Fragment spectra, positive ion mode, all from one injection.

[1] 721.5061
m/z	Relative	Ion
144.073	2
283.266	2	C18H35O2+
721.505	100	C36H74NaO12+ precursor
Result: Likely formula C36H74O12 ([M+Na]+, ion C36H74NaO12+). Class: Organooxygen compounds. This ion alone may not settle the call. Confidence 0.91. RT 567 s.

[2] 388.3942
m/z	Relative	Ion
91.056	6	C7H7+
92.056	3
153.071	2
233.035	2
251.046	9
296.331	70	C20H42N+ (loss of C7H8)
297.334	12
298.337	3
388.393	100	C27H50N+ precursor
Result: N-Benzyldimethylstearyl ammonium, CCCCCCCCCCCCCCCCCC[N+](C)(C)Cc1ccccc1 or a close isomer (C27H50N, [M]+). Class: Benzene and substituted derivatives. Confidence 0.94. RT 591 s.
Ranked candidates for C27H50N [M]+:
- N-Benzyldimethylstearyl ammonium, CCCCCCCCCCCCCCCCCC[N+](C)(C)Cc1ccccc1 (94%)
- not listed (6%)

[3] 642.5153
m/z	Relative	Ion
89.059	6	C4H9O2+
117.092	8	C6H13O2+
127.149	6	C9H19+
133.086	100
134.090	9
177.112	76
178.115	8
211.243	21	C15H31+
221.139	19
255.265	7	C17H35O+
265.164	16	C12H25O6+
299.293	18	C19H39O2+
309.190	7	C14H29O7+
327.197	7
343.320	14	C21H43O3+
344.321	6
371.229	9	C16H35O9+
415.254	24	C18H39O10+
416.258	9
625.488	27	C33H69O10+ (loss of NH3)
626.486	12	C32H68NO10+ (loss of CH4)
642.515	13	C33H72NO10+ precursor
Result: Likely formula C33H68O10 ([M+NH4]+, ion C33H72NO10+). Class: Organooxygen compounds. Confidence 0.99. RT 599 s.
Ranked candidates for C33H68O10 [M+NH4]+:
- CCCCCCCCCCCCCCCOCCOCCOCCOCCOCCOCCOCCOCCOCCO (45%)
- not listed (55%)

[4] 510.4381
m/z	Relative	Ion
89.060	6
133.086	100
134.090	10
141.164	9	C10H21+
151.099	7
155.180	5	C11H23+
177.112	67
178.117	12
195.122	16	C8H19O5+
196.123	5
211.241	10	C15H31+
221.141	9
239.149	10	C10H23O6+
255.272	9
283.176	76	C12H27O7+
284.180	18
299.297	9
343.316	6
405.354	6	C23H49O5+
449.373	7
493.408	28	C27H57O7+ (loss of NH3)
494.420	6
Result: Likely formula C27H56O7 ([M+NH4]+, ion C27H60NO7+). Class: Organooxygen compounds. Confidence 0.95. RT 606 s.
Ranked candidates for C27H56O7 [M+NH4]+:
- CCCCCCCCCCCCCCCOCCOCCOCCOCCOCCOCCO (45%)
- not listed (55%)

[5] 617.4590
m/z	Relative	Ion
133.087	2
177.117	2
421.241	1	C18H38NaO9+
617.460	100	C32H66NaO9+ precursor
Result: Likely formula C32H66O9 ([M+Na]+, ion C32H66NaO9+). This ion alone may not settle the call. Confidence 0.92. RT 627 s.

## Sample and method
Source given for the study: Homo sapiens
Acquired on: maXis
Sample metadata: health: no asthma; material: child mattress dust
Data set: Mattress Dust
Keywords: asthma
